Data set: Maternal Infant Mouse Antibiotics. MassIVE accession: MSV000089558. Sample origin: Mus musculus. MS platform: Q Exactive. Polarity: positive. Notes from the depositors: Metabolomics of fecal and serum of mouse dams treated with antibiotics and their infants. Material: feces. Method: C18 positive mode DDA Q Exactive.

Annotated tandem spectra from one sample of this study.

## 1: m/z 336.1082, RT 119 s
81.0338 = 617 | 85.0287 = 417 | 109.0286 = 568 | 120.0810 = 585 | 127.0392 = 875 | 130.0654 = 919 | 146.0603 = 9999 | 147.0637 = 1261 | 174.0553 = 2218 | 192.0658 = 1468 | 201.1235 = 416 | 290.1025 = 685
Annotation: Ion formula C16H18NO7+; adduct and structure open. Confidence 1.00.
Candidates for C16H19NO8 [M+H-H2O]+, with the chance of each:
  2-oxindole-3-acetyl-glucose, O=C(CC1C(=O)Nc2ccccc21)OC1OC(CO)C(O)C(O)C1O, p=0.08
  O=C(CC1C(=O)Nc2ccccc21)OCC1OC(O)C(O)C(O)C1O (in silico), p=0.05
  something else, p=0.87
Assigned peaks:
  290.1025 C15H16NO5+ (loss of CH2O2)
  192.0658 C10H10NO3+ (loss of C6H8O4)
  174.0553 C10H8NO2+ (loss of C6H10O5)
  146.0603 C9H8NO+ (loss of C7H10O6)
  130.0654 C9H8N+
  127.0392 C6H7O3+
  120.0810 C8H10N+
  109.0286 C6H5O2+
  85.0287 C4H5O2+
  81.0338 C5H5O+

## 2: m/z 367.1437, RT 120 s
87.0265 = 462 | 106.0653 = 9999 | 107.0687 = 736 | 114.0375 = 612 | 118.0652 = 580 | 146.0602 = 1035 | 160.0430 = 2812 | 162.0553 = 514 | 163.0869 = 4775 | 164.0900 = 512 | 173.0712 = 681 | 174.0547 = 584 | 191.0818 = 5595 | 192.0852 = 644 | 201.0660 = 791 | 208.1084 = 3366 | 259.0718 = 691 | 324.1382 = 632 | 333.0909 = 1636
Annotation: Likely formula C16H22N4O4S ([M+H]+, ion C16H23N4O4S+). Confidence 0.96.
Assigned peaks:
  324.1382 C15H22N3O3S+ (loss of HNCO)
  259.0718 C13H11N2O4+ (loss of C3H12N2S)
  208.1084 C10H14N3O2+ (loss of C6H9NO2S)
  191.0818 C10H11N2O2+ (loss of C6H12N2O2S)
  174.0547 C10H8NO2+ (loss of C6H15N3O2S)
  173.0712 C10H9N2O+ (loss of C6H14N2O3S)
  163.0869 C9H11N2O+
  162.0553 C9H8NO2+
  160.0430 C6H10NO2S+
  146.0602 C9H8NO+
  118.0652 C8H8N+
  114.0375 C5H8NS+
  106.0653 C7H8N+
  87.0265 C4H7S+

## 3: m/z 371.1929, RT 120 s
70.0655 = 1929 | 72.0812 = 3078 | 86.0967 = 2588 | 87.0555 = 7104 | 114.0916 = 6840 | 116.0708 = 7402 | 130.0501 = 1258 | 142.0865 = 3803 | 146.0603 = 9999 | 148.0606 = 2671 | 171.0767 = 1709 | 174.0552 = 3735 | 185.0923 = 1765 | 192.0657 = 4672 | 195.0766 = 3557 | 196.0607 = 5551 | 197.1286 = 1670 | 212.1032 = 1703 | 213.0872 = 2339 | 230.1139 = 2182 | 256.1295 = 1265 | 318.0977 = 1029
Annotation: Likely formula C16H26N4O6 ([M+H]+, ion C16H27N4O6+). Confidence 1.00.
Assigned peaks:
  256.1295 C11H18N3O4+ (loss of C5H9NO2)
  230.1139 C9H16N3O4+ (loss of C7H11NO2)
  213.0872 C9H13N2O4+ (loss of C7H14N2O2)
  212.1032 C9H14N3O3+ (loss of C7H13NO3)
  197.1286 C10H17N2O2+ (loss of C6H10N2O4)
  196.0607 C9H10NO4+ (loss of C7H17N3O2)
  195.0766 C9H11N2O3+ (loss of C7H16N2O3)
  192.0657 C10H10NO3+ (loss of C6H17N3O3)
  185.0923 C8H13N2O3+ (loss of C8H14N2O3)
  174.0552 C10H8NO2+ (loss of C6H19N3O4)
  171.0767 C7H11N2O3+
  148.0606 C5H10NO4+
  146.0603 C9H8NO+
  142.0865 C7H12NO2+
  130.0501 C5H8NO3+
  116.0708 C5H10NO2+
  114.0916 C6H12NO+
  87.0555 C3H7N2O+
  86.0967 C5H12N+
  72.0812 C4H10N+
  70.0655 C4H8N+

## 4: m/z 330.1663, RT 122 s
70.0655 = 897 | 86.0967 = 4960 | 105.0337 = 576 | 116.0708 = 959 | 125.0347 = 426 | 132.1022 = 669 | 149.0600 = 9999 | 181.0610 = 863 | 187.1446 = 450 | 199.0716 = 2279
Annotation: Tentative composition C14H24N3O6+. Confidence 0.88.
Assigned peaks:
  199.0716 C8H11N2O4+ (loss of C6H13NO2)
  187.1446 C9H19N2O2+ (loss of C5H5NO4)
  181.0610 C8H9N2O3+ (loss of C6H15NO3)
  149.0600 C9H9O2+ (loss of C5H15N3O4)
  132.1022 C6H14NO2+ (loss of C8H10N2O4)
  125.0347 C5H5N2O2+
  116.0708 C5H10NO2+
  105.0337 C7H5O+
  86.0967 C5H12N+
  70.0655 C4H8N+

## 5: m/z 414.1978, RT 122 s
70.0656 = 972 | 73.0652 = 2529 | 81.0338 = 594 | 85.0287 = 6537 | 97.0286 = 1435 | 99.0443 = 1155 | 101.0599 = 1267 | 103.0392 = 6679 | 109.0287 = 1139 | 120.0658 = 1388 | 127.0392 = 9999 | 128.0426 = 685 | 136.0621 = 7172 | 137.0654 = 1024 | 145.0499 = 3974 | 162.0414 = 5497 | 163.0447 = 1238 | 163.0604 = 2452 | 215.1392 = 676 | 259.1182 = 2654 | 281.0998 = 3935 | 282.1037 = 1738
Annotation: Likely formula C16H28O11 ([M+NH4]+, ion C16H32NO11+). Confidence 0.95.
Assigned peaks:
  163.0604 C6H11O5+
  145.0499 C6H9O4+
  127.0392 C6H7O3+
  109.0287 C6H5O2+
  103.0392 C4H7O3+
  101.0599 C5H9O2+
  99.0443 C5H7O2+
  97.0286 C5H5O2+
  85.0287 C4H5O2+
  81.0338 C5H5O+
  73.0652 C4H9O+

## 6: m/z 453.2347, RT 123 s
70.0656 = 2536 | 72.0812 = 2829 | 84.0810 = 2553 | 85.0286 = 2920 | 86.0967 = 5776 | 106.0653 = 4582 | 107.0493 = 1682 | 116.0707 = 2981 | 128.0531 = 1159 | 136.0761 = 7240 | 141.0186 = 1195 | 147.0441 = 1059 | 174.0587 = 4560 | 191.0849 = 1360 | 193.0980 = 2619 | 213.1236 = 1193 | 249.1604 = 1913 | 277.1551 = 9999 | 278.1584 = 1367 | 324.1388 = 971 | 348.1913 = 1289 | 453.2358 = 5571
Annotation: Likely formula C21H32N4O7 ([M+H]+, ion C21H33N4O7+). Confidence 0.94.
Assigned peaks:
  453.2358 C21H33N4O7+ (precursor)
  348.1913 C18H26N3O4+ (loss of C3H7NO3)
  277.1551 C15H21N2O3+ (loss of C6H12N2O4)
  249.1604 C14H21N2O2+
  213.1236 C10H17N2O3+
  193.0980 C10H13N2O2+
  191.0849 C15H11+
  147.0441 C9H7O2+
  141.0186 C6H5O4+
  136.0761 C8H10NO+
  116.0707 C5H10NO2+
  107.0493 C7H7O+
  106.0653 C7H8N+
  86.0967 C5H12N+
  85.0286 C4H5O2+
  84.0810 C5H10N+
  72.0812 C4H10N+
  70.0656 C4H8N+

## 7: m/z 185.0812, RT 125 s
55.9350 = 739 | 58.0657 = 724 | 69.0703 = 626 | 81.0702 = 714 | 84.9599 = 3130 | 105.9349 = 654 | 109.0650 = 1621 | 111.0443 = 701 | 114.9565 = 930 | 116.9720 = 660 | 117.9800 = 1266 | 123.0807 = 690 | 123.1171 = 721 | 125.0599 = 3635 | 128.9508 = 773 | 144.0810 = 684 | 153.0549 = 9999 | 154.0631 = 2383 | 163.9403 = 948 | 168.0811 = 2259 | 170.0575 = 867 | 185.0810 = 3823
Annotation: Likely formula C9H12O4 ([M+H]+, ion C9H13O4+). Confidence 0.92.
Candidates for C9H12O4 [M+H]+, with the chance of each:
  3,4,5-Trimethoxyphenol, COc1cc(O)cc(OC)c1OC, p=0.26
  2,4,5-trimethoxyphenol, COc1cc(OC)c(OC)cc1O, p=0.14
  2,4,6-Trimethoxyphenol, COc1cc(OC)c(O)c(OC)c1, p=0.03
  something else, p=0.57
Assigned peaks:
  185.0810 C9H13O4+ (precursor)
  154.0631 C8H10O3+•
  153.0549 C8H9O3+ (loss of CH4O)
  125.0599 C7H9O2+ (loss of C2H4O2)
  123.0807 C8H11O+ (loss of CH2O3)
  111.0443 C6H7O2+ (loss of C3H6O2)
  109.0650 C7H9O+ (loss of C2H4O3)
  81.0702 C6H9+ (loss of C3H4O4)
  69.0703 C5H9+ (loss of C4H4O4)

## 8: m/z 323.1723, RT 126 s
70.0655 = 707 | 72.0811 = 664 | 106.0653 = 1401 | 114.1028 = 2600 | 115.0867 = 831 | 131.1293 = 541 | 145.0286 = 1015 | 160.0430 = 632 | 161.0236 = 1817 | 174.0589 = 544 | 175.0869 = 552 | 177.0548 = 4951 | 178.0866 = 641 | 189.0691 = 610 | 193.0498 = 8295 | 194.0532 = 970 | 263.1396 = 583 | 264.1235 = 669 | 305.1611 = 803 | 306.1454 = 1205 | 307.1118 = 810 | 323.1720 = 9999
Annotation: Tentative composition C15H23N4O4+. Confidence 0.70.
Assigned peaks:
  323.1720 C15H23N4O4+ (precursor)
  306.1454 C15H20N3O4+ (loss of NH3)
  305.1611 C15H21N4O3+ (loss of H2O)
  264.1235 C14H18NO4+ (loss of CH5N3)
  263.1396 C14H19N2O3+ (loss of CH4N2O)
  193.0498 C10H9O4+ (loss of C5H14N4)
  178.0866 C10H12NO2+ (loss of C5H11N3O2)
  177.0548 C10H9O3+ (loss of C5H14N4O)
  175.0869 C10H11N2O+ (loss of C5H12N2O3)
  161.0236 C9H5O3+ (loss of C6H18N4O)
  145.0286 C9H5O2+ (loss of C6H18N4O2)
  131.1293 C5H15N4+ (loss of C10H8O4)
  115.0867 C5H11N2O+
  114.1028 C5H12N3+
  106.0653 C7H8N+
  72.0811 C4H10N+
  70.0655 C4H8N+

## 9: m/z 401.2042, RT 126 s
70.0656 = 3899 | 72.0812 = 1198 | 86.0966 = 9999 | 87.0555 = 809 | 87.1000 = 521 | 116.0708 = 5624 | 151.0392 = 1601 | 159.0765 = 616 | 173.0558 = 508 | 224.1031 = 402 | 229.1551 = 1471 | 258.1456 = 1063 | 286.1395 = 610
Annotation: Likely formula C17H28N4O7 ([M+H]+, ion C17H29N4O7+). Confidence 0.96.
Assigned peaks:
  286.1395 C12H20N3O5+ (loss of C5H9NO2)
  258.1456 C11H20N3O4+ (loss of C6H9NO3)
  229.1551 C11H21N2O3+ (loss of C6H8N2O4)
  224.1031 C10H14N3O3+ (loss of C7H15NO4)
  173.0558 C6H9N2O4+
  159.0765 C6H11N2O3+
  151.0392 C8H7O3+
  116.0708 C5H10NO2+
  87.0555 C3H7N2O+
  86.0966 C5H12N+
  72.0812 C4H10N+
  70.0656 C4H8N+

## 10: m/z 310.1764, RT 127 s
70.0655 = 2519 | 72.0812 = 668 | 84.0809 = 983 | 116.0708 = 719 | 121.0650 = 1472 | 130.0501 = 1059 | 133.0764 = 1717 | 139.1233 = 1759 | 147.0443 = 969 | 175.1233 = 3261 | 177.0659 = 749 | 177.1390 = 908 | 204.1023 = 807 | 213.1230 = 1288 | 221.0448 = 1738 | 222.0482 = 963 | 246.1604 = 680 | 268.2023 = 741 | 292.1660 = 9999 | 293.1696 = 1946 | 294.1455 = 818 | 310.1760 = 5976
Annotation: Tentative composition C15H24N3O4+. Confidence 0.88.
Assigned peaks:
  310.1760 C15H24N3O4+ (precursor)
  294.1455 C14H20N3O4+ (loss of CH4)
  292.1660 C15H22N3O3+ (loss of H2O)
  246.1604 C14H20N3O+ (loss of CH2O2 + H2O)
  213.1230 C10H17N2O3+ (loss of C5H7NO)
  204.1023 C12H14NO2+ (loss of C3H10N2O2)
  177.1390 C11H17N2+ (loss of C4H7NO4)
  177.0659 C9H9N2O2+ (loss of C6H15NO2)
  175.1233 C11H15N2+ (loss of C4H9NO4)
  147.0443 C9H7O2+ (loss of C6H17N3O2)
  139.1233 C8H15N2+ (loss of C7H9NO4)
  133.0764 C8H9N2+ (loss of C7H15NO4)
  130.0501 C5H8NO3+ (loss of C10H16N2O)
  121.0650 C8H9O+ (loss of C7H15N3O3)
  116.0708 C5H10NO2+ (loss of C10H14N2O2)
  84.0809 C5H10N+
  72.0812 C4H10N+
  70.0655 C4H8N+

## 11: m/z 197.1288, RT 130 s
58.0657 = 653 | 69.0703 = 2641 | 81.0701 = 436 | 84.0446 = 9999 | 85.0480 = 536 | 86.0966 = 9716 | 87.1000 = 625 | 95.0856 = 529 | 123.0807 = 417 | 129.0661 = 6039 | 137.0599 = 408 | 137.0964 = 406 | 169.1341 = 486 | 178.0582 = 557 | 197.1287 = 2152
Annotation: Ion formula C10H17N2O2+; adduct and structure open. Possibly formed in the source. Confidence 0.93.
Assigned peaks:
  197.1287 C10H17N2O2+ (precursor)
  169.1341 C9H17N2O+ (loss of CO)
  137.0964 C9H13O+ (loss of CH4N2O)
  137.0599 C8H9O2+ (loss of C2H8N2)
  129.0661 C5H9N2O2+ (loss of C5H8)
  123.0807 C8H11O+ (loss of C2H6N2O)
  95.0856 C7H11+ (loss of C3H6N2O2)
  86.0966 C5H12N+ (loss of C5H5NO2)
  84.0446 C4H6NO+ (loss of C6H11NO)
  81.0701 C6H9+ (loss of C4H8N2O2)
  69.0703 C5H9+ (loss of C5H8N2O2)
  58.0657 C3H8N+ (loss of C7H9NO2)

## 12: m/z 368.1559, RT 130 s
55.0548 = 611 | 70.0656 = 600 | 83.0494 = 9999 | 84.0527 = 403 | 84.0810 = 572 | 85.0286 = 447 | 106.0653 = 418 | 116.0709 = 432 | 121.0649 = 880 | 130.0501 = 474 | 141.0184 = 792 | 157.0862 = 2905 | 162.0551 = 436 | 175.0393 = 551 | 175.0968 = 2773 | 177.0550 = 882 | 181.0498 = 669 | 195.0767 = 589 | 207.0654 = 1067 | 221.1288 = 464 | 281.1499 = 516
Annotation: Likely formula C14H22O10 ([M+NH4]+, ion C14H26NO10+). Confidence 0.98.
Assigned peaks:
  207.0654 C11H11O4+ (loss of C3H15NO6)
  181.0498 C9H9O4+ (loss of C5H17NO6)
  177.0550 C10H9O3+ (loss of C4H17NO7)
  175.0968 C8H15O4+ (loss of C6H11NO6)
  175.0393 C10H7O3+ (loss of C4H19NO7)
  162.0551 C9H8NO2+
  157.0862 C8H13O3+
  141.0184 C6H5O4+
  121.0649 C8H9O+
  85.0286 C4H5O2+
  83.0494 C5H7O+
  55.0548 C4H7+

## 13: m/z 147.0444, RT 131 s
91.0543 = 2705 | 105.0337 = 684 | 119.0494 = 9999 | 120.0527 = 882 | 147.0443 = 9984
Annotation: Ion formula C9H7O2+; adduct and structure open. Possibly formed in the source. Confidence 1.00.
Assigned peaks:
  147.0443 C9H7O2+ (precursor)
  119.0494 C8H7O+ (loss of CO)
  105.0337 C7H5O+ (loss of C2H2O)
  91.0543 C7H7+ (loss of C2O2)

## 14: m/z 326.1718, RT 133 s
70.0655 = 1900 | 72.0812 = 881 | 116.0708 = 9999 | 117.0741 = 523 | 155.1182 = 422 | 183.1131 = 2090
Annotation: Ion formula C15H24N3O5+; adduct and structure open. Class: Carboxylic acids and derivatives. Confidence 0.97.
Candidates, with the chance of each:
  Glu-Val-Pro, CC(C)C(NC(=O)C(N)CCC(=O)O)C(=O)N1CCCC1C(=O)O as [M+H-H2O]+, p=0.10
  CC(C)C(NC(=O)C1CCC(=O)N1)C(=O)N1CCCC1C(=O)O as [M+H]+ (in silico), p=0.07
  something else, p=0.83
Assigned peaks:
  183.1131 C9H15N2O2+ (loss of C6H9NO3)
  155.1182 C8H15N2O+ (loss of C7H9NO4)
  116.0708 C5H10NO2+
  72.0812 C4H10N+
  70.0655 C4H8N+

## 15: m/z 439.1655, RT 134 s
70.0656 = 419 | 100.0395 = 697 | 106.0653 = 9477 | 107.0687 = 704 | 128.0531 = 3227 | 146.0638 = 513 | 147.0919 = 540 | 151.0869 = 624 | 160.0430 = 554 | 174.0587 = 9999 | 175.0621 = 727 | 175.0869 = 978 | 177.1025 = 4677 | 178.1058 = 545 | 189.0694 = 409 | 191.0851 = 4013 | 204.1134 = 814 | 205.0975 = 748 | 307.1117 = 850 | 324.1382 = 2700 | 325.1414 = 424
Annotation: Likely formula C19H26N4O6S ([M+H]+, ion C19H27N4O6S+). Confidence 0.90.
Assigned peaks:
  324.1382 C15H22N3O3S+ (loss of C4H5NO3)
  307.1117 C15H19N2O3S+ (loss of C4H8N2O3)
  205.0975 C11H13N2O2+
  204.1134 C11H14N3O+
  177.1025 C10H13N2O+
  175.0869 C10H11N2O+
  174.0587 C7H12NO2S+
  160.0430 C6H10NO2S+
  151.0869 C8H11N2O+
  147.0919 C9H11N2+
  146.0638 C6H12NOS+
  128.0531 C6H10NS+
  106.0653 C7H8N+
  100.0395 C4H6NO2+
  70.0656 C4H8N+

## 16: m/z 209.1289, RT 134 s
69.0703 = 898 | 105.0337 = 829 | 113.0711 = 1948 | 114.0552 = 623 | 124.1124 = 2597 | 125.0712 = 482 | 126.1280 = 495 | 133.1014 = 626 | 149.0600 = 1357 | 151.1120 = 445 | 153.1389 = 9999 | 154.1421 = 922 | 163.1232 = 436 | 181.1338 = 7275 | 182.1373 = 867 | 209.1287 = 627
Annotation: Ion formula C11H17N2O2+; adduct and structure open. Confidence 0.91.
Assigned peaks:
  209.1287 C11H17N2O2+ (precursor)
  181.1338 C10H17N2O+ (loss of CO)
  163.1232 C10H15N2+ (loss of CH2O2)
  153.1389 C9H17N2+ (loss of C2O2)
  151.1120 C10H15O+ (loss of CH2N2O)
  149.0600 C9H9O2+ (loss of C2H8N2)
  133.1014 C10H13+ (loss of CH4N2O2)
  126.1280 C8H16N+ (loss of C3HNO2)
  125.0712 C6H9N2O+ (loss of C5H8O)
  124.1124 C8H14N+ (loss of C3H3NO2)
  114.0552 C5H8NO2+ (loss of C6H9N)
  113.0711 C5H9N2O+ (loss of C6H8O)
  105.0337 C7H5O+ (loss of C4H12N2O)
  69.0703 C5H9+ (loss of C6H8N2O2)

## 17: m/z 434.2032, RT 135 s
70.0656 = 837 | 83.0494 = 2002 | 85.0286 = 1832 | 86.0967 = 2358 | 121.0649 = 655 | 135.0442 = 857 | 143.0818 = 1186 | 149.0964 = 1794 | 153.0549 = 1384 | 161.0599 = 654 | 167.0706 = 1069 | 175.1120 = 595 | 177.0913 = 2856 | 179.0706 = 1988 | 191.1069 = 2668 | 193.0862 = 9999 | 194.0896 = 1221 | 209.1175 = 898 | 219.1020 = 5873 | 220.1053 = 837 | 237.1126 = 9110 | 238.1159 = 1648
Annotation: Ion formula C19H32NO10+; adduct and structure open. Confidence 0.98.
Assigned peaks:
  237.1126 C13H17O4+ (loss of C6H15NO6)
  219.1020 C13H15O3+
  209.1175 C12H17O3+
  193.0862 C11H13O3+
  191.1069 C12H15O2+
  179.0706 C10H11O3+
  177.0913 C11H13O2+
  175.1120 C12H15O+
  167.0706 C9H11O3+
  161.0599 C10H9O2+
  153.0549 C8H9O3+
  149.0964 C10H13O+
  135.0442 C8H7O2+
  121.0649 C8H9O+
  85.0286 C4H5O2+
  83.0494 C5H7O+

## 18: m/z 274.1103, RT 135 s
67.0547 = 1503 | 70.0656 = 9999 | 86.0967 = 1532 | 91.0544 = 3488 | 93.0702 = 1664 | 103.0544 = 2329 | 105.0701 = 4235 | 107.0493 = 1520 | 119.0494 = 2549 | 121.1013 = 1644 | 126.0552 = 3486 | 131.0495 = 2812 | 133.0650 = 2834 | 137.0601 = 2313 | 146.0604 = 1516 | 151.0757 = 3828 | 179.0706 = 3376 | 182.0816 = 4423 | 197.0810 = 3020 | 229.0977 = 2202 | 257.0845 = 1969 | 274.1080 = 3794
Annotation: Ion formula C12H20NO4S+; adduct and structure open. Confidence 0.92.
Assigned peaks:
  274.1080 C12H20NO4S+ (precursor)
  257.0845 C12H17O4S+ (loss of NH3)
  197.0810 C10H13O4+ (loss of C2H7NS)
  182.0816 C9H12NO3+ (loss of C3H8OS)
  179.0706 C10H11O3+ (loss of C2H9NOS)
  151.0757 C9H11O2+ (loss of C3H9NO2S)
  146.0604 C9H8NO+ (loss of C3H12O3S)
  137.0601 C8H9O2+ (loss of C4H11NO2S)
  133.0650 C9H9O+ (loss of C3H11NO3S)
  131.0495 C9H7O+ (loss of C3H13NO3S)
  126.0552 C6H8NO2+ (loss of C6H12O2S)
  121.1013 C9H13+ (loss of C3H7NO4S)
  119.0494 C8H7O+ (loss of C4H13NO3S)
  107.0493 C7H7O+ (loss of C5H13NO3S)
  105.0701 C8H9+ (loss of C4H11NO4S)
  103.0544 C8H7+ (loss of C4H13NO4S)
  93.0702 C7H9+ (loss of C5H11NO4S)
  91.0544 C7H7+ (loss of C5H13NO4S)
  86.0967 C5H12N+ (loss of C7H8O4S)
  70.0656 C4H8N+
  67.0547 C5H7+

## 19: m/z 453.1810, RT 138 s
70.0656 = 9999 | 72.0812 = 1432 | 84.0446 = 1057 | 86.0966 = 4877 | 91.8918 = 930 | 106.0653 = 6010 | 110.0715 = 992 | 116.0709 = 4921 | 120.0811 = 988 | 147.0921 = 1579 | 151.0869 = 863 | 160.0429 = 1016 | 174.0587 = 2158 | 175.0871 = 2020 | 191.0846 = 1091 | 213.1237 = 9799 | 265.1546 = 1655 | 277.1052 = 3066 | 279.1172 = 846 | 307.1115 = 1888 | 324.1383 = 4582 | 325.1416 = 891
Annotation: Likely formula C20H28N4O6S ([M+H]+, ion C20H29N4O6S+). Class: Carboxylic acids and derivatives. Confidence 0.91.
Candidates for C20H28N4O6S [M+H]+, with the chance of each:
  CC1(C)SC(CNC(=O)C(NC(=O)CCC(N)C(=O)O)c2ccccc2)NC1C(=O)O (in silico), p=0.17
  something else, p=0.83
Assigned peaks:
  324.1383 C15H22N3O3S+ (loss of C5H7NO3)
  307.1115 C15H19N2O3S+ (loss of C5H10N2O3)
  279.1172 C14H19N2O2S+ (loss of C6H10N2O4)
  265.1546 C14H21N2O3+ (loss of C6H8N2O3S)
  213.1237 C10H17N2O3+
  191.0846 C7H15N2O2S+
  175.0871 C10H11N2O+
  174.0587 C7H12NO2S+
  160.0429 C6H10NO2S+
  151.0869 C8H11N2O+
  147.0921 C9H11N2+
  120.0811 C8H10N+
  116.0709 C5H10NO2+
  110.0715 C5H8N3+
  106.0653 C7H8N+
  86.0966 C5H12N+
  84.0446 C4H6NO+
  72.0812 C4H10N+
  70.0656 C4H8N+

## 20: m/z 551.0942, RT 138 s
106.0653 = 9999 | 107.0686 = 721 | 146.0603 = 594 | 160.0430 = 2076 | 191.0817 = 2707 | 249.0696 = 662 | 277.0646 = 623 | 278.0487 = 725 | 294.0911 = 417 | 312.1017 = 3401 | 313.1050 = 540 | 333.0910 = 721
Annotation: Not annotated.

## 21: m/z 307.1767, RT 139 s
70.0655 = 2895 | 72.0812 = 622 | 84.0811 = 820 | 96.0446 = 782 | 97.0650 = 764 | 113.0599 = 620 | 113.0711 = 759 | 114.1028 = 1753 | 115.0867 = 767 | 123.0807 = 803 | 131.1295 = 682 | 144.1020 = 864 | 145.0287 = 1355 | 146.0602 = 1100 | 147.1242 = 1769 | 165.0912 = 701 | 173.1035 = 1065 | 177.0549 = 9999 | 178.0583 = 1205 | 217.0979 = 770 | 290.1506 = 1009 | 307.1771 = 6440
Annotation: Ion formula C15H23N4O3+; adduct and structure open. Confidence 1.00.
Assigned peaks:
  307.1771 C15H23N4O3+ (precursor)
  290.1506 C15H20N3O3+ (loss of NH3)
  217.0979 C12H13N2O2+ (loss of C3H10N2O)
  177.0549 C10H9O3+ (loss of C5H14N4)
  173.1035 C6H13N4O2+ (loss of C9H10O)
  165.0912 C10H13O2+ (loss of C5H10N4O)
  147.1242 C5H15N4O+ (loss of C10H8O2)
  146.0602 C9H8NO+ (loss of C6H15N3O2)
  145.0287 C9H5O2+ (loss of C6H18N4O)
  144.1020 C7H14NO2+ (loss of C8H9N3O)
  131.1295 C5H15N4+ (loss of C10H8O3)
  123.0807 C8H11O+ (loss of C7H12N4O2)
  115.0867 C5H11N2O+ (loss of C10H12N2O2)
  114.1028 C5H12N3+ (loss of C10H11NO3)
  113.0711 C5H9N2O+ (loss of C10H14N2O2)
  113.0599 C6H9O2+ (loss of C9H14N4O)
  97.0650 C6H9O+
  96.0446 C5H6NO+
  84.0811 C5H10N+
  72.0812 C4H10N+
  70.0655 C4H8N+

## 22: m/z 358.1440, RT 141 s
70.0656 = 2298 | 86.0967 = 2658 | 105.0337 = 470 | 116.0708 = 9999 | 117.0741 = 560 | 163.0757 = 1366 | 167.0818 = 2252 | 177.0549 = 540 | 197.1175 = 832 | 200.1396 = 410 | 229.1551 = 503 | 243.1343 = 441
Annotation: Likely formula C15H23N3O5S ([M+H]+, ion C15H24N3O5S+). Confidence 0.90.
Candidates, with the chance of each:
  CSCCC(NC(=O)C1CCC(=O)N1)C(=O)N1CCCC1C(=O)O as [M+H]+ (in silico), p=0.20
  Glu-Met-Pro, CSCCC(NC(=O)C(N)CCC(=O)O)C(=O)N1CCCC1C(=O)O as [M+H-H2O]+, p=0.05
  something else, p=0.75
Assigned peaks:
  243.1343 C11H19N2O4+ (loss of C4H5NOS)
  229.1551 C11H21N2O3+ (loss of C4H3NO2S)
  200.1396 C9H18N3O2+ (loss of C6H6O3S)
  197.1175 C11H17O3+ (loss of C4H7N3O2S)
  177.0549 C10H9O3+ (loss of C5H15N3O2S)
  167.0818 C8H11N2O2+ (loss of C7H13NO3S)
  163.0757 C10H11O2+ (loss of C5H13N3O3S)
  116.0708 C5H10NO2+
  105.0337 C7H5O+
  86.0967 C5H12N+
  70.0656 C4H8N+

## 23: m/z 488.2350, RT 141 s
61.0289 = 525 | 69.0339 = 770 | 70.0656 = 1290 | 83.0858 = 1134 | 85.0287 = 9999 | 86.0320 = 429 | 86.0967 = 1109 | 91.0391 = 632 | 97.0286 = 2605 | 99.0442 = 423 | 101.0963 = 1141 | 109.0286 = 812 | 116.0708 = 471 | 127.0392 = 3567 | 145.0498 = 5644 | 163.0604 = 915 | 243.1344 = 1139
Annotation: Likely formula C19H34O13 ([M+NH4]+, ion C19H38NO13+). Confidence 0.99.
Assigned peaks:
  163.0604 C6H11O5+
  145.0498 C6H9O4+
  127.0392 C6H7O3+
  109.0286 C6H5O2+
  101.0963 C6H13O+
  99.0442 C5H7O2+
  97.0286 C5H5O2+
  91.0391 C3H7O3+
  85.0287 C4H5O2+
  83.0858 C6H11+
  69.0339 C4H5O+
  61.0289 C2H5O2+

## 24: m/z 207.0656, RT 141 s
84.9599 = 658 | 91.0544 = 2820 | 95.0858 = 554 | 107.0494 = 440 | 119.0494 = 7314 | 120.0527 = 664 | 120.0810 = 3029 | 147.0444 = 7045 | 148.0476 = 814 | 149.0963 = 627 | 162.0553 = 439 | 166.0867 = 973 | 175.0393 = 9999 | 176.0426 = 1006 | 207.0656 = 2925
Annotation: Formula only (level 4): ion C11H11O4+; adduct uncertain.
Assigned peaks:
  207.0656 C11H11O4+ (precursor)
  175.0393 C10H7O3+ (loss of CH4O)
  147.0444 C9H7O2+ (loss of C2H4O2)
  119.0494 C8H7O+ (loss of C3H4O3)
  107.0494 C7H7O+ (loss of C4H4O3)
  91.0544 C7H7+ (loss of C4H4O4)

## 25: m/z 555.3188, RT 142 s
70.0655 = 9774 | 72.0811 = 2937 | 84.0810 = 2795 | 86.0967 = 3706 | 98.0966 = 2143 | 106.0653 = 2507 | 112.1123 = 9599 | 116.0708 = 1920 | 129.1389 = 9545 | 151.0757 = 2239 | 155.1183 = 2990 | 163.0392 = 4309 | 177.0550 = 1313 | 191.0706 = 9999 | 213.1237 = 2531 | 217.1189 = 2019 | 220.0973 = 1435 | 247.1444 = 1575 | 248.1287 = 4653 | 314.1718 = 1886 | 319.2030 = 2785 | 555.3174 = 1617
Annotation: Likely formula C30H42N4O6 ([M+H]+, ion C30H43N4O6+). Confidence 0.91.
Assigned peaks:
  555.3174 C30H43N4O6+ (precursor)
  319.2030 C18H27N2O3+
  314.1718 C14H24N3O5+
  248.1287 C14H18NO3+
  247.1444 C14H19N2O2+
  220.0973 C12H14NO3+
  217.1189 C9H17N2O4+
  213.1237 C10H17N2O3+
  191.0706 C11H11O3+
  177.0550 C10H9O3+
  163.0392 C9H7O3+
  155.1183 C8H15N2O+
  151.0757 C9H11O2+
  129.1389 C7H17N2+
  116.0708 C5H10NO2+
  112.1123 C7H14N+
  106.0653 C7H8N+
  98.0966 C6H12N+
  86.0967 C5H12N+
  84.0810 C5H10N+
  72.0811 C4H10N+
  70.0655 C4H8N+
